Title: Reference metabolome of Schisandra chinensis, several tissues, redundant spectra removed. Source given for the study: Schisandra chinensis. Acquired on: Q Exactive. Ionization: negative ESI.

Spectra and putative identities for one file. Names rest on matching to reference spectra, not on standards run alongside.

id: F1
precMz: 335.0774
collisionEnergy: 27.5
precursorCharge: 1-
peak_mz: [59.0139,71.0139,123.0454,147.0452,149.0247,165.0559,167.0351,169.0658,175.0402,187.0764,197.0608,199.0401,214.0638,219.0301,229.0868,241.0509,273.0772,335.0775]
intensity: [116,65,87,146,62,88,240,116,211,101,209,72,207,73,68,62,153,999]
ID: Ion formula C16H15O8-; adduct and structure open. Estimated probability 1.00.
Assigned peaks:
- m/z 59.0139 C2H3O2-
- m/z 71.0139 C3H3O2-
- m/z 123.0454 C7H7O2-
- m/z 147.0452 C9H7O2-
- m/z 149.0247 C8H5O3-
- m/z 165.0559 C9H9O3-
- m/z 167.0351 C8H7O4-
- m/z 169.0658 C12H9O-
- m/z 175.0402 C10H7O3-
- m/z 187.0764 C12H11O2-
- m/z 197.0608 C13H9O2-
- m/z 199.0401 C12H7O3-
- m/z 214.0638 C13H10O3-•
- m/z 219.0301 C11H7O5-
- m/z 229.0868 C14H13O3-
- m/z 241.0509 C14H9O4- (C2H6O4 lost)
- m/z 273.0772 C15H13O5- (CH2O3 lost)
- m/z 335.0775 C16H15O8- (precursor)

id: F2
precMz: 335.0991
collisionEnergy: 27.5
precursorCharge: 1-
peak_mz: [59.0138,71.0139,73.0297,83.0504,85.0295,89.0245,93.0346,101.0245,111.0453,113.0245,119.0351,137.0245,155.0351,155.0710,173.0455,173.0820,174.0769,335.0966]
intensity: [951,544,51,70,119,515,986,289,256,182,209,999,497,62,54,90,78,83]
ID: Level 3: related to the [M-H]- ion of Shanzhiside, CC1(O)CC(O)C2C(C(=O)O)=COC(OC3OC(CO)C(O)C(O)C3O)C21, with -C3H4O (-56.0262 Da). 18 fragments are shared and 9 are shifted. So [M-H]- of C13H20O10. The link is tentative.
Assigned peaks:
- m/z 59.0138 C2H3O2-
- m/z 71.0139 C3H3O2-
- m/z 73.0297 C3H5O2-
- m/z 83.0504 C5H7O-
- m/z 85.0295 C4H5O2-
- m/z 89.0245 C3H5O3-
- m/z 93.0346 C6H5O-
- m/z 101.0245 C4H5O3-
- m/z 111.0453 C6H7O2-
- m/z 113.0245 C5H5O3-
- m/z 119.0351 C4H7O4-
- m/z 137.0245 C7H5O3-
- m/z 155.0351 C7H7O4-
- m/z 173.0455 C7H9O5-
- m/z 335.0966 C13H19O10- (precursor)

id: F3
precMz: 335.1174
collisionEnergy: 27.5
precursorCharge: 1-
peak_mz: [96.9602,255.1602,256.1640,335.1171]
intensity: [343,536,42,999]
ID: Ion formula C14H23O7S-; adduct and structure open. Estimated probability 1.00.
Assigned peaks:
- m/z 96.9602 HO4S-
- m/z 255.1602 C14H23O4- (SO3 lost)
- m/z 335.1171 C14H23O7S- (precursor)

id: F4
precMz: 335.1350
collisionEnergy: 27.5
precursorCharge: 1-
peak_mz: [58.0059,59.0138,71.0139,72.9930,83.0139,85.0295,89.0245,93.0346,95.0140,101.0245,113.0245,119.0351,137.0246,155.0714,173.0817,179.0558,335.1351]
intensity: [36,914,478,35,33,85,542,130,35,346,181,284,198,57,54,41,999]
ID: Ion formula C14H23O9-; adduct and structure open. Estimated probability 1.00.
Assigned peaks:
- m/z 59.0138 C2H3O2-
- m/z 71.0139 C3H3O2-
- m/z 85.0295 C4H5O2-
- m/z 89.0245 C3H5O3-
- m/z 93.0346 C6H5O-
- m/z 101.0245 C4H5O3-
- m/z 113.0245 C5H5O3-
- m/z 119.0351 C4H7O4-
- m/z 137.0246 C7H5O3-
- m/z 155.0714 C8H11O3-
- m/z 173.0817 C8H13O4-
- m/z 179.0558 C6H11O6-
- m/z 335.1351 C14H23O9- (precursor)

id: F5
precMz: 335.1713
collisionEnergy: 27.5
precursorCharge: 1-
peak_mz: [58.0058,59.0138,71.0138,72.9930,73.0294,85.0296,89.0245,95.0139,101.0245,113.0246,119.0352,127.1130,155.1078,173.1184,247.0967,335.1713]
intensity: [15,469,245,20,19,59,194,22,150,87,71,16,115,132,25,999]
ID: Ion formula C15H27O8-; adduct and structure open. Class: Fatty Acyls. Estimated probability 1.00.
Assigned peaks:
- m/z 59.0138 C2H3O2-
- m/z 71.0138 C3H3O2-
- m/z 72.9930 C2HO3-
- m/z 73.0294 C3H5O2-
- m/z 85.0296 C4H5O2-
- m/z 89.0245 C3H5O3-
- m/z 95.0139 C5H3O2-
- m/z 101.0245 C4H5O3-
- m/z 113.0246 C5H5O3-
- m/z 119.0352 C4H7O4-
- m/z 155.1078 C9H15O2-
- m/z 173.1184 C9H17O3-
- m/z 335.1713 C15H27O8- (precursor)

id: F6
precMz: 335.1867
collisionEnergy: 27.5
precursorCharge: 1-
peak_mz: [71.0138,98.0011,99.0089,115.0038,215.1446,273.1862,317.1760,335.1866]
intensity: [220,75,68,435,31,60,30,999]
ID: C19H27O5-; most likely C19H28O5 as [M-H]-. No structure assigned. Estimated probability 0.99.
Assigned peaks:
- m/z 71.0138 C3H3O2-
- m/z 98.0011 C4H2O3-•
- m/z 99.0089 C4H3O3-
- m/z 115.0038 C4H3O4-
- m/z 215.1446 C15H19O-
- m/z 273.1862 C18H25O2- (CH2O3 lost)
- m/z 317.1760 C19H25O4- (H2O lost)
- m/z 335.1866 C19H27O5- (precursor)

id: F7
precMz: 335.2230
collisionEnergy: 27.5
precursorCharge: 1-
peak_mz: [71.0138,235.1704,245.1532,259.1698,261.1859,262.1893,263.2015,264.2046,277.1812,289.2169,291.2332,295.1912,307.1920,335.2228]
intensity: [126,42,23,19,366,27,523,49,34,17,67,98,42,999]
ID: Ion formula C20H31O4-; adduct and structure open. Estimated probability 1.00.
Assigned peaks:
- m/z 71.0138 C3H3O2-
- m/z 235.1704 C15H23O2-
- m/z 261.1859 C17H25O2- (C3H6O2 lost)
- m/z 263.2015 C17H27O2- (C3H4O2 lost)
- m/z 277.1812 C17H25O3- (C3H6O lost)
- m/z 291.2332 C19H31O2- (CO2 lost)
- m/z 295.1912 C17H27O4- (C3H4 lost)
- m/z 307.1920 C18H27O4- (C2H4 lost)
- m/z 335.2228 C20H31O4- (precursor)

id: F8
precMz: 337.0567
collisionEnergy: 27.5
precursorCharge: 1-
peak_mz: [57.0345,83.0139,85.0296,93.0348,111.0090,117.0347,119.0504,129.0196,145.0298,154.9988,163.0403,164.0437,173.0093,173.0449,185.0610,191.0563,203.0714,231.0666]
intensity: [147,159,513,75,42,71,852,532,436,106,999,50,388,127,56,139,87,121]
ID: Ion formula C15H13O9-; adduct and structure open. Estimated probability 1.00.
Assigned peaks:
- m/z 57.0345 C3H5O-
- m/z 83.0139 C4H3O2-
- m/z 85.0296 C4H5O2-
- m/z 93.0348 C6H5O-
- m/z 111.0090 C5H3O3-
- m/z 117.0347 C8H5O-
- m/z 119.0504 C8H7O-
- m/z 129.0196 C5H5O4-
- m/z 145.0298 C9H5O2-
- m/z 163.0403 C9H7O3-
- m/z 173.0093 C6H5O6-
- m/z 173.0449 C7H9O5-
- m/z 185.0610 C12H9O2-
- m/z 203.0714 C12H11O3-
- m/z 231.0666 C13H11O4-

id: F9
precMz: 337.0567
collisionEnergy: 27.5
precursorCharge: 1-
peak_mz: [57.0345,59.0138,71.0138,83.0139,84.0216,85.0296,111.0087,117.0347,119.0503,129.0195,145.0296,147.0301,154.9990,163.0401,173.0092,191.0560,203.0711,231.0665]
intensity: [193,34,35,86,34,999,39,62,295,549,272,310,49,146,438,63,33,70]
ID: C15H13O9-; most likely C15H14O9 as [M-H]-. No structure assigned. Estimated probability 0.97.
Structure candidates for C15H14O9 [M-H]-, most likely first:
- O=C(C=Cc1ccc(O)cc1)OC(C(=O)O)C1OC(=O)C(O)C1O (in silico) 0.07
- O=C(O)CC(C(=O)O)C(OC(=O)C=Cc1ccc(O)cc1)C(=O)O 0.04
- O=C(O)CC(CC(=O)O)(OC(=O)C=Cc1ccc(O)cc1)C(=O)O (in silico) 0.04
- other 0.85
Assigned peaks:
- m/z 57.0345 C3H5O-
- m/z 83.0139 C4H3O2-
- m/z 85.0296 C4H5O2-
- m/z 117.0347 C8H5O-
- m/z 119.0503 C8H7O-
- m/z 129.0195 C5H5O4-
- m/z 145.0296 C9H5O2-
- m/z 147.0301 C5H7O5-
- m/z 163.0401 C9H7O3-
- m/z 173.0092 C6H5O6-
- m/z 231.0665 C13H11O4-

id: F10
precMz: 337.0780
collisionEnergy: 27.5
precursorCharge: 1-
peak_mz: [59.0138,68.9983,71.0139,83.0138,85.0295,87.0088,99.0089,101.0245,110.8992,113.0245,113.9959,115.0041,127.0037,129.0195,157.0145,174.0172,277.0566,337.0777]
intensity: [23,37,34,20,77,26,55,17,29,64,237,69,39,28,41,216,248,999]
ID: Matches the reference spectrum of ascorbyl glucoside. Formula C12H18O11, ion [M-H]-, structure O=C1OC(C(O)CO)C(O)=C1OC1OC(CO)C(O)C(O)C1O. A positional isomer or stereoisomer could give the same spectrum.
Assigned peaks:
- m/z 59.0138 C2H3O2-
- m/z 68.9983 C3HO2-
- m/z 71.0139 C3H3O2-
- m/z 83.0138 C4H3O2-
- m/z 85.0295 C4H5O2-
- m/z 87.0088 C3H3O3-
- m/z 99.0089 C4H3O3-
- m/z 101.0245 C4H5O3-
- m/z 113.0245 C5H5O3-
- m/z 113.9959 C4H2O4-•
- m/z 115.0041 C4H3O4-
- m/z 127.0037 C5H3O4-
- m/z 129.0195 C5H5O4-
- m/z 157.0145 C6H5O5-
- m/z 174.0172 C6H6O6-•
- m/z 277.0566 C10H13O9- (C2H4O2 lost)
- m/z 337.0777 C12H17O11- (precursor)

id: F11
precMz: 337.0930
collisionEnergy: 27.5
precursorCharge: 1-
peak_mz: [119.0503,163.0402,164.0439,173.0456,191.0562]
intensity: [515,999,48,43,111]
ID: 1,3,4-trihydroxy-5-[(E)-3-(4-hydroxyphenyl)prop-2-enoyl]oxycyclohexane-1-carboxylic acid, C16H18O8, [M-H]-, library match (level 2). SMILES O=C(C=Cc1ccc(O)cc1)OC1CC(O)(C(=O)O)CC(O)C1O.
Assigned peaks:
- m/z 119.0503 C8H7O-
- m/z 163.0402 C9H7O3- coumarate
- m/z 173.0456 C7H9O5-
- m/z 191.0562 C7H11O6- quinate

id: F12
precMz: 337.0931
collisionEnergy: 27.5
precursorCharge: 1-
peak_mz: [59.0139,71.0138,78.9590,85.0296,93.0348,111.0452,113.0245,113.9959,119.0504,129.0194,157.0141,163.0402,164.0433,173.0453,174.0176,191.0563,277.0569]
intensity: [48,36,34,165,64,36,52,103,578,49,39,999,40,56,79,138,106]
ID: C16H18O8, [M-H]-: 1,3,4-trihydroxy-5-[(E)-3-(4-hydroxyphenyl)prop-2-enoyl]oxycyclohexane-1-carboxylic acid or an isomer (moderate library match). C1C(OC(=O)C=Cc2ccc(O)cc2)C(O)C(O)CC1(O)C(=O)O. Compound class: Organooxygen compounds.
Assigned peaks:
- m/z 85.0296 C4H5O2-
- m/z 93.0348 C6H5O-
- m/z 111.0452 C6H7O2-
- m/z 119.0504 C8H7O-
- m/z 163.0402 C9H7O3-
- m/z 173.0453 C7H9O5-
- m/z 191.0563 C7H11O6-

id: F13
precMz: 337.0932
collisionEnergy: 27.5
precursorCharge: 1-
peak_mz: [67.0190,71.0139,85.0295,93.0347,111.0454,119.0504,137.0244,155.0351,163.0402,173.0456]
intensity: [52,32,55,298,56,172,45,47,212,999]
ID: Level 2: 4-P-Coumaroylquinic acid | C16H18O8 | [M-H]- | O=C(C=Cc1ccc(O)cc1)OC1C(O)CC(O)(C(=O)O)CC1O.
Assigned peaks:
- m/z 67.0190 C4H3O-
- m/z 71.0139 C3H3O2-
- m/z 85.0295 C4H5O2-
- m/z 93.0347 C6H5O-
- m/z 111.0454 C6H7O2-
- m/z 119.0504 C8H7O-
- m/z 137.0244 C7H5O3-
- m/z 155.0351 C7H7O4-
- m/z 163.0402 C9H7O3- coumarate
- m/z 173.0456 C7H9O5-

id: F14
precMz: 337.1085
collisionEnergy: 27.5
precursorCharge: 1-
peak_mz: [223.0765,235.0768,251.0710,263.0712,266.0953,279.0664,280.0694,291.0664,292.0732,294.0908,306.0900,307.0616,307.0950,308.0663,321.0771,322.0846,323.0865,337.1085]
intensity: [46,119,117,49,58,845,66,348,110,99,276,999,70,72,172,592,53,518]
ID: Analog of 3-(3,4-dimethoxyphenyl)-6-hydroxy-4-methyl-2H-chromen-2-one (COc1ccc(-c2c(C)c3cc(O)ccc3oc2=O)cc1OC); mass difference +26.0157, +C2H2. (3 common, 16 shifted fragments) Likely C20H18O5, observed as [M-H]-. Treat the relationship as a lead only.
Assigned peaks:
- m/z 223.0765 C15H11O2-
- m/z 235.0768 C16H11O2-
- m/z 251.0710 C16H11O3- (C4H6O2 lost)
- m/z 263.0712 C17H11O3- (C3H6O2 lost)
- m/z 279.0664 C17H11O4- (C3H6O lost)
- m/z 291.0664 C18H11O4- (C2H6O lost)
- m/z 307.0616 C18H11O5- (C2H6 lost)
- m/z 321.0771 C19H13O5- (CH4 lost)
- m/z 322.0846 C19H14O5-•
- m/z 337.1085 C20H17O5- (precursor)

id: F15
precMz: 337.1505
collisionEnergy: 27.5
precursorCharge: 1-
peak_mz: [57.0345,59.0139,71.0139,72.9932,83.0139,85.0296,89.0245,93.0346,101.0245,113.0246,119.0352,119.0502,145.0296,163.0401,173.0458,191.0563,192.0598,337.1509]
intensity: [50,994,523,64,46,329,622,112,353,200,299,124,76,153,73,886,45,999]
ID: C14H25O9-; most likely C14H26O9 as [M-H]-. No structure assigned. Estimated probability 0.94.
Assigned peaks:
- m/z 57.0345 C3H5O-
- m/z 59.0139 C2H3O2-
- m/z 71.0139 C3H3O2-
- m/z 72.9932 C2HO3-
- m/z 83.0139 C4H3O2-
- m/z 85.0296 C4H5O2-
- m/z 89.0245 C3H5O3-
- m/z 93.0346 C6H5O-
- m/z 101.0245 C4H5O3-
- m/z 113.0246 C5H5O3-
- m/z 119.0352 C4H7O4-
- m/z 119.0502 C8H7O-
- m/z 145.0296 C9H5O2-
- m/z 163.0401 C9H7O3-
- m/z 173.0458 C7H9O5-
- m/z 191.0563 C7H11O6-
- m/z 337.1509 C14H25O9- (precursor)

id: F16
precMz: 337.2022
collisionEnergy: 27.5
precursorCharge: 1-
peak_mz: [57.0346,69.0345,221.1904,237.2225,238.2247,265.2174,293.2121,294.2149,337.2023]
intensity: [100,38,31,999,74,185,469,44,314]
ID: C19H29O5-; most likely C19H30O5 as [M-H]-. No structure assigned. Estimated probability 0.97.
Assigned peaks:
- m/z 57.0346 C3H5O-
- m/z 237.2225 C16H29O- (C3O4 lost)
- m/z 265.2174 C17H29O2- (C2O3 lost)
- m/z 293.2121 C18H29O3- (CO2 lost)
- m/z 337.2023 C19H29O5- (precursor)

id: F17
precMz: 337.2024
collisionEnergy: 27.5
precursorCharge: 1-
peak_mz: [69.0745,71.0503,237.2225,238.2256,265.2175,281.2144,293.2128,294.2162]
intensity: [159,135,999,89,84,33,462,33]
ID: C19H29O5-; most likely C19H30O5 as [M-H]-. No structure assigned. Estimated probability 0.96.
Assigned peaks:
- m/z 71.0503 C4H7O-
- m/z 237.2225 C16H29O- (C3O4 lost)
- m/z 265.2175 C17H29O2- (C2O3 lost)
- m/z 293.2128 C18H29O3- (CO2 lost)

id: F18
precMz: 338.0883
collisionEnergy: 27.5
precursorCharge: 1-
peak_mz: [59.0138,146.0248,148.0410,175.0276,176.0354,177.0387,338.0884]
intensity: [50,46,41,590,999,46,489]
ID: C15H16NO8-; most likely C15H17NO8 as [M-H]-. No structure assigned. Estimated probability 0.99.
Structure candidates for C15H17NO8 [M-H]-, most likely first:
- O=c1[nH]c2ccccc2c(O)c1OC1OC(CO)C(O)C(O)C1O (in silico) 0.09
- O=c1[nH]c2ccccc2c(OC2OC(CO)C(O)C(O)C2O)c1O 0.08
- other 0.83
Assigned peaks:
- m/z 59.0138 C2H3O2-
- m/z 148.0410 C8H6NO2-
- m/z 175.0276 C9H5NO3-•
- m/z 176.0354 C9H6NO3-
- m/z 338.0884 C15H16NO8- (precursor)

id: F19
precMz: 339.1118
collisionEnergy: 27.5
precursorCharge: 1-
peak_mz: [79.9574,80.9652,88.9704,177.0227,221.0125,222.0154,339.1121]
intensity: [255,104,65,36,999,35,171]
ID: Precursor ion composition C13H23O8S-; no structure assigned.
Assigned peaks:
- m/z 80.9652 HO3S-
- m/z 88.9704 C2HO2S-
- m/z 221.0125 C7H9O6S-
- m/z 339.1121 C13H23O8S- (precursor)

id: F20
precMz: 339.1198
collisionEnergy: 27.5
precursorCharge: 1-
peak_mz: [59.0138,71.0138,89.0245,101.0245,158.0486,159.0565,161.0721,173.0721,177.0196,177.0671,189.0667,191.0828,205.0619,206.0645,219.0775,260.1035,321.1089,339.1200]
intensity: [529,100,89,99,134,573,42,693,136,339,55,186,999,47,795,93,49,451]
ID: C15H19N2O7-; most likely C15H20N2O7 as [M-H]-. No structure assigned. Class: Diazanaphthalenes. Estimated probability 0.94.
Structure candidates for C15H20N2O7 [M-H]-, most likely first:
- Cc1cc2[nH]c(=O)c(=O)n(CC(O)C(O)C(O)CO)c2cc1CO (in silico) 0.09
- Cc1cc2c(cc1CO)[nH]c(=O)c(=O)n2CC(O)C(O)C(O)CO (in silico) 0.03
- other 0.88
Assigned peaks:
- m/z 59.0138 C2H3O2-
- m/z 71.0138 C3H3O2-
- m/z 89.0245 C3H5O3-
- m/z 101.0245 C4H5O3-
- m/z 158.0486 C9H6N2O-•
- m/z 159.0565 C9H7N2O-
- m/z 161.0721 C9H9N2O-
- m/z 173.0721 C10H9N2O-
- m/z 177.0196 C9H5O4-
- m/z 177.0671 C9H9N2O2-
- m/z 189.0667 C10H9N2O2-
- m/z 191.0828 C10H11N2O2-
- m/z 205.0619 C10H9N2O3-
- m/z 219.0775 C11H11N2O3-
- m/z 321.1089 C15H17N2O6- (H2O lost)
- m/z 339.1200 C15H19N2O7- (precursor)

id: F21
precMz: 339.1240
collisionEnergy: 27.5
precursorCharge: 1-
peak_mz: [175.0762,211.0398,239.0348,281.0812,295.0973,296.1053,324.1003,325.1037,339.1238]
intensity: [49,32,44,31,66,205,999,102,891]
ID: C20H19O5-; most likely C20H20O5 as [M-H]-. No structure assigned. Estimated probability 1.00.
Structure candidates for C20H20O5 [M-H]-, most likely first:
- COc1cc2c(cc1O)C(c1ccc3c(c1)OCO3)C(C)C(C)C2=O 0.20
- alpha-guaiaconic acid, COc1cc(-c2oc(-c3ccc(O)c(OC)c3)c(C)c2C)ccc1O 0.06
- other 0.74
Assigned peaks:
- m/z 175.0762 C11H11O2-
- m/z 295.0973 C18H15O4- (C2H4O lost)
- m/z 296.1053 C18H16O4-•
- m/z 324.1003 C19H16O5-•
- m/z 339.1238 C20H19O5- (precursor)

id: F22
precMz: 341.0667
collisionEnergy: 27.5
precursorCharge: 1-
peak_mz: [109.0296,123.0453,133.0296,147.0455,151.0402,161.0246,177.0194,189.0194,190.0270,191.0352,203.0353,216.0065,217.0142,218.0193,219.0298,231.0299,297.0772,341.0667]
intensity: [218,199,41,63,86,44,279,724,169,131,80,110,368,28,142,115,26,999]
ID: C18H13O7-; most likely C18H14O7 as [M-H]-. No structure assigned. Class: Flavonoids. Estimated probability 1.00.
Structure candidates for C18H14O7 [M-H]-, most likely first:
- O=c1ccc2c(O)cc3c(c2o1)CC(O)C(c1ccc(O)c(O)c1)O3 0.20
- Phyllocoumarin, O=c1ccc2c3c(c(O)cc2o1)CC(O)C(c1ccc(O)c(O)c1)O3 0.10
- other 0.70
Assigned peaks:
- m/z 109.0296 C6H5O2-
- m/z 123.0453 C7H7O2-
- m/z 133.0296 C8H5O2-
- m/z 147.0455 C9H7O2-
- m/z 151.0402 C8H7O3-
- m/z 161.0246 C9H5O3-
- m/z 177.0194 C9H5O4-
- m/z 190.0270 C10H6O4-•
- m/z 191.0352 C10H7O4-
- m/z 203.0353 C11H7O4-
- m/z 219.0298 C11H7O5-
- m/z 231.0299 C12H7O5-
- m/z 341.0667 C18H13O7- (precursor)

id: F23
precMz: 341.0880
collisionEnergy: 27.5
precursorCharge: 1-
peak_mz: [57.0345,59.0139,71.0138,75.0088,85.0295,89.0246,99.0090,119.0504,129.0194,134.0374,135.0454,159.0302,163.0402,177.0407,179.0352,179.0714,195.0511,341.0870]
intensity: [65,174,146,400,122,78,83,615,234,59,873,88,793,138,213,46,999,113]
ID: C15H17O9-; most likely C15H18O9 as [M-H]-. No structure assigned. Estimated probability 0.98.
Structure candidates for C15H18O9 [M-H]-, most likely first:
- O=C(C=Cc1ccc(O)cc1)OC(C(=O)O)C(O)C(O)C(O)CO (in silico) 0.12
- O=C(C=Cc1ccc(O)cc1)OCC(O)C(O)C(O)C(O)C(=O)O (in silico) 0.03
- other 0.85
Assigned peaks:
- m/z 57.0345 C3H5O-
- m/z 59.0139 C2H3O2-
- m/z 71.0138 C3H3O2-
- m/z 75.0088 C2H3O3-
- m/z 85.0295 C4H5O2-
- m/z 89.0246 C3H5O3-
- m/z 99.0090 C4H3O3-
- m/z 119.0504 C8H7O-
- m/z 129.0194 C5H5O4-
- m/z 135.0454 C8H7O2-
- m/z 159.0302 C6H7O5-
- m/z 163.0402 C9H7O3-
- m/z 177.0407 C6H9O6-
- m/z 179.0352 C9H7O4-
- m/z 179.0714 C10H11O3-
- m/z 195.0511 C6H11O7-
- m/z 341.0870 C15H17O9- (precursor)

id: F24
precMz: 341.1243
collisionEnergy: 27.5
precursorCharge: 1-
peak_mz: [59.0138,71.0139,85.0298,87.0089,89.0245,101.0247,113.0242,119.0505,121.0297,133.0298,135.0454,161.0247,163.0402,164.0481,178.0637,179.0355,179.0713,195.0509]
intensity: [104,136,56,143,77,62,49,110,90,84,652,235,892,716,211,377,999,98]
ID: Ion C16H21O8-; neutral C16H22O8, RDBE 6; structure open.
Assigned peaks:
- m/z 59.0138 C2H3O2-
- m/z 71.0139 C3H3O2-
- m/z 85.0298 C4H5O2-
- m/z 87.0089 C3H3O3-
- m/z 89.0245 C3H5O3-
- m/z 101.0247 C4H5O3-
- m/z 113.0242 C5H5O3-
- m/z 119.0505 C8H7O-
- m/z 121.0297 C7H5O2-
- m/z 133.0298 C8H5O2-
- m/z 135.0454 C8H7O2-
- m/z 161.0247 C9H5O3-
- m/z 163.0402 C9H7O3-
- m/z 164.0481 C9H8O3-•
- m/z 178.0637 C10H10O3-•
- m/z 179.0355 C9H7O4-
- m/z 179.0713 C10H11O3-
- m/z 195.0509 C6H11O7-

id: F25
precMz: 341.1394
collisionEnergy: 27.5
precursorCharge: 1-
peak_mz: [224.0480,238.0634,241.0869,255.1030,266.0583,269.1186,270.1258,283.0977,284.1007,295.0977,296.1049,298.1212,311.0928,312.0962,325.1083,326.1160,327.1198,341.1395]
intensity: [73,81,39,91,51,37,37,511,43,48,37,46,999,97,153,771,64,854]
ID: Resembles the [M-H]- spectrum of 3-(3,4-dimethoxyphenyl)-6-hydroxy-4-methyl-2H-chromen-2-one (COc1ccc(-c2c(C)c3cc(O)ccc3oc2=O)cc1OC, m/z 311.0925); the precursor differs by +C2H6. 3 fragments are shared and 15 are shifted. Formula C20H22O5, [M-H]-. Treat the relationship as a lead only.
Assigned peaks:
- m/z 255.1030 C16H15O3- (C4H6O2 lost)
- m/z 269.1186 C17H17O3- (C3H4O2 lost)
- m/z 283.0977 C17H15O4- (C3H6O lost)
- m/z 295.0977 C18H15O4- (C2H6O lost)
- m/z 311.0928 C18H15O5- (C2H6 lost)
- m/z 325.1083 C19H17O5- (CH4 lost)
- m/z 326.1160 C19H18O5-•
- m/z 341.1395 C20H21O5- (precursor)

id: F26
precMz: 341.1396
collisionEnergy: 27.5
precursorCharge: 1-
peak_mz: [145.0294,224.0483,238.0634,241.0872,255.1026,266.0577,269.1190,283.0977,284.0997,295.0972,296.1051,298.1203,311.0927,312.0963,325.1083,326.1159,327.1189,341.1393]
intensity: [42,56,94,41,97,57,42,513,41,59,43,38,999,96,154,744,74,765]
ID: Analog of 3-(3,4-dimethoxyphenyl)-6-hydroxy-4-methyl-2H-chromen-2-one (COc1ccc(-c2c(C)c3cc(O)ccc3oc2=O)cc1OC); mass difference +30.0470, +C2H6. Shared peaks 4, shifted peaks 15. So [M-H]- of C20H22O5. The link is tentative.
Assigned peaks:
- m/z 255.1026 C16H15O3- (C4H6O2 lost)
- m/z 269.1190 C17H17O3- (C3H4O2 lost)
- m/z 283.0977 C17H15O4- (C3H6O lost)
- m/z 295.0972 C18H15O4- (C2H6O lost)
- m/z 311.0927 C18H15O5- (C2H6 lost)
- m/z 325.1083 C19H17O5- (CH4 lost)
- m/z 326.1159 C19H18O5-•
- m/z 341.1393 C20H21O5- (precursor)

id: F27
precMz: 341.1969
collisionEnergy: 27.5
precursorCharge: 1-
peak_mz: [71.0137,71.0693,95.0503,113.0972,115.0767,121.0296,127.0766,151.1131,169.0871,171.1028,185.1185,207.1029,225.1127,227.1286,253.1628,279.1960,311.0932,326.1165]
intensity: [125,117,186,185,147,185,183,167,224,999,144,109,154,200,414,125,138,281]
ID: Ion formula C18H29O6-; adduct and structure open. Estimated probability 1.00.
Assigned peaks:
- m/z 71.0137 C3H3O2-
- m/z 95.0503 C6H7O-
- m/z 113.0972 C7H13O-
- m/z 115.0767 C6H11O2-
- m/z 121.0296 C7H5O2-
- m/z 127.0766 C7H11O2-
- m/z 151.1131 C10H15O-
- m/z 169.0871 C9H13O3-
- m/z 171.1028 C9H15O3-
- m/z 185.1185 C10H17O3-
- m/z 207.1029 C12H15O3-
- m/z 225.1127 C12H17O4-
- m/z 227.1286 C12H19O4-

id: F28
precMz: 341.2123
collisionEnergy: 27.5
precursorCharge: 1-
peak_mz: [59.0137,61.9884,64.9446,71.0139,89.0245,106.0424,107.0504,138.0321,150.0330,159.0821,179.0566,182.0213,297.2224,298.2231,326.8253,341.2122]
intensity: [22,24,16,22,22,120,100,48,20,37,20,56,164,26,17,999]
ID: Ion formula C22H29O3-; adduct and structure open. Estimated probability 0.99.
Assigned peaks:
- m/z 59.0137 C2H3O2-
- m/z 71.0139 C3H3O2-
- m/z 89.0245 C3H5O3-
- m/z 106.0424 C7H6O-•
- m/z 107.0504 C7H7O-
- m/z 138.0321 C7H6O3-•
- m/z 150.0330 C8H6O3-•
- m/z 159.0821 C11H11O-
- m/z 297.2224 C21H29O- (CO2 lost)
- m/z 341.2122 C22H29O3- (precursor)

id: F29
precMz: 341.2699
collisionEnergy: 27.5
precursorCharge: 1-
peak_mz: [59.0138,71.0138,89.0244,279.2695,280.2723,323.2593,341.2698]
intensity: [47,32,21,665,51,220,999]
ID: C20H37O4-; most likely C20H38O4 as [M-H]-. No structure assigned. Class: Fatty Acyls. Estimated probability 0.99.
Structure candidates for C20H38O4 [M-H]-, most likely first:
- Eicosanedioic acid, O=C(O)CCCCCCCCCCCCCCCCCCC(=O)O 0.29
- 2,6,10,14-tetramethylhexadecanedioic acid, CC(CCCC(C)CCCC(C)C(=O)O)CCCC(C)CC(=O)O 0.08
- other 0.63
Assigned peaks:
- m/z 59.0138 C2H3O2-
- m/z 71.0138 C3H3O2-
- m/z 279.2695 C19H35O- (CH2O3 lost)
- m/z 323.2593 C20H35O3- (H2O lost)
- m/z 341.2698 C20H37O4- (precursor)
